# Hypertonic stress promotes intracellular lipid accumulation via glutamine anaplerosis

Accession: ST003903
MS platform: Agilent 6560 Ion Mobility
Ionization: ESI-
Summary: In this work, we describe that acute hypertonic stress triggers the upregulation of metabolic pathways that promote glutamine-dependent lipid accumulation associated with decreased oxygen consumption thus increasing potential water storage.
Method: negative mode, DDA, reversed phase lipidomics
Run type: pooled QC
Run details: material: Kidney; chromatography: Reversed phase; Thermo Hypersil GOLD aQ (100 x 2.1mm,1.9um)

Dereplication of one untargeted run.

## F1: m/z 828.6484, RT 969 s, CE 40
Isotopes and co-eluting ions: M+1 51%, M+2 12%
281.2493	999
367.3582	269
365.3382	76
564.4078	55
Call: Lipid: PE 18:1_24:0 (C47H92NO8P, [M-H]-).
Peak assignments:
367.3582 C24H47O2-

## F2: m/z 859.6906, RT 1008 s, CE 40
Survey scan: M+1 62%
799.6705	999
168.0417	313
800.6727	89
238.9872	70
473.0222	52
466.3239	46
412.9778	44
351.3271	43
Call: SM 42:1;O2, C47H95N2O6P, [M+HCOO]-; sphingomyelin by its class-specific fragments.
Peak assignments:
168.0417 C4H11NO4P-

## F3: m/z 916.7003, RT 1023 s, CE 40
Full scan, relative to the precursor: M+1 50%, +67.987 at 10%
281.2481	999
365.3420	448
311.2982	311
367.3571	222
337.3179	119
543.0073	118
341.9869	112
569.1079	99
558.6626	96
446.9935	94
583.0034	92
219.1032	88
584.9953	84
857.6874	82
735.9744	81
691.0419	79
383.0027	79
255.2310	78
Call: [M+HCOO]- of PC 18:1_24:0, C50H98NO8P (rule-based lipid annotation).
Peak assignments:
281.2481 C18H33O2-
365.3420 C24H45O2-
367.3571 C24H47O2-

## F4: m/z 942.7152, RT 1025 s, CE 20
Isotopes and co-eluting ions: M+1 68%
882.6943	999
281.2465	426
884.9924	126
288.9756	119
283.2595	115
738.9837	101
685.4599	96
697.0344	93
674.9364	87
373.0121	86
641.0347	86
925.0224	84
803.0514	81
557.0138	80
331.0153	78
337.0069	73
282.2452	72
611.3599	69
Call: [M+HCOO]- of PC 44:2, C52H100NO8P (rule-based lipid annotation).
Peak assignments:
288.9756 C9H6O9P-
882.6943 C51H97NO8P-

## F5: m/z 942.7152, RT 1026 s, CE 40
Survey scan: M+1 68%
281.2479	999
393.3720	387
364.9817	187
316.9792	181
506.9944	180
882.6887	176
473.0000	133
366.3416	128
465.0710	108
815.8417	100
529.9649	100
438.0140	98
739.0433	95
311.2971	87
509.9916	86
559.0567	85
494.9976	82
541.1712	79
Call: [M+HCOO]- of PC 18:1_26:1, C52H100NO8P (rule-based lipid annotation).
Peak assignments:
281.2479 C18H33O2-
393.3720 C26H49O2-

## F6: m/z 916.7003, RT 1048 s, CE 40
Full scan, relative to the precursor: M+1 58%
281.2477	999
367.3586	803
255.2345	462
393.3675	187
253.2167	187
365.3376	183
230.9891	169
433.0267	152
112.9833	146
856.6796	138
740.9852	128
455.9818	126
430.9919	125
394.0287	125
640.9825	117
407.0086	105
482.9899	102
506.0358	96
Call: Fragments are those of a phosphatidylcholine. Mass fits PC 18:1_24:0, C50H98NO8P, as [M+HCOO]-. Double-bond positions are not determined.
Peak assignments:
253.2167 C16H29O2-
281.2477 C18H33O2-
856.6796 C49H95NO8P-

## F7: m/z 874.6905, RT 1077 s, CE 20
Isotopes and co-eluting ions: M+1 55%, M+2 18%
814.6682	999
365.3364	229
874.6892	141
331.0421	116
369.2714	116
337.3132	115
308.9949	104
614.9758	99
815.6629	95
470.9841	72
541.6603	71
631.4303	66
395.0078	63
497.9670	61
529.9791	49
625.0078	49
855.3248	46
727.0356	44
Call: Ion formula C49H97NO9P-; adduct and structure open. Likely class: Glycerophospholipids. Confidence 0.92.
Peak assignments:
631.4303 C34H64O8P-
814.6682 C47H93NO7P-
874.6892 C49H97NO9P- precursor

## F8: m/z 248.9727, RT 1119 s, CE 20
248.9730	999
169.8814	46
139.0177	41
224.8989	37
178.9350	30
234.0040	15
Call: Unassigned.

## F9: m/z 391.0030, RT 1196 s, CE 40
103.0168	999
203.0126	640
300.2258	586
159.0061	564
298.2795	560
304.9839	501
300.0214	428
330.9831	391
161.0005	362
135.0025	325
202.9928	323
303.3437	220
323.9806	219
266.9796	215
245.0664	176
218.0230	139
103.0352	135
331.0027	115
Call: No confident match or formula.

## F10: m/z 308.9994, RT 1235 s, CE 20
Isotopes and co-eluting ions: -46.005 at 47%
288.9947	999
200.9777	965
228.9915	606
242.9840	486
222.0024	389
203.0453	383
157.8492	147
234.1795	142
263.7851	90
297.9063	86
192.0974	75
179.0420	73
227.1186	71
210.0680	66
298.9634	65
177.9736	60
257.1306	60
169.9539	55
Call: Unassigned.

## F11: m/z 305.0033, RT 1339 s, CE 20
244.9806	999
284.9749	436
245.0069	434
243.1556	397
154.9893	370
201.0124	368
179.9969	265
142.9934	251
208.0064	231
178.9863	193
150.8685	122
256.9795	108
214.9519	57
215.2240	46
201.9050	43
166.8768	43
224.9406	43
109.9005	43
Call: Unassigned.

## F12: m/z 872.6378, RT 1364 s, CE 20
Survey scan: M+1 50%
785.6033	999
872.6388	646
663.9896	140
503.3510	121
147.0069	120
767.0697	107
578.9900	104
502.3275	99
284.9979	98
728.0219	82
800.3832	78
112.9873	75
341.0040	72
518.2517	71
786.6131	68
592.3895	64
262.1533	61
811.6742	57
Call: Ion formula C48H91NO10P-; adduct and structure open. Likely class: Glycerophospholipids. Confidence 0.99.
Peak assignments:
112.9873 C4HO4-
147.0069 CH8O6P-
502.3275 C26H49NO6P-
518.2517 C24H41NO9P-
785.6033 C45H86O8P-
872.6388 C48H91NO10P- precursor

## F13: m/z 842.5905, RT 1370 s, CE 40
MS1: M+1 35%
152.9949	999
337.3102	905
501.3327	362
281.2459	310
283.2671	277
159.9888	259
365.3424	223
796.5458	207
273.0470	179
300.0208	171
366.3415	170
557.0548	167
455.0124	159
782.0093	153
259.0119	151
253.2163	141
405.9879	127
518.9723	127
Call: phosphatidylserine; PS 40:2; C46H86NO10P; [M-H]-.
Peak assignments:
152.9949 C3H6O5P-
159.9888 C4H2NO6-
253.2163 C16H29O2-
337.3102 C22H41O2-
365.3424 C24H45O2-
501.3327 C27H50O6P-
796.5458 C44H79NO9P-
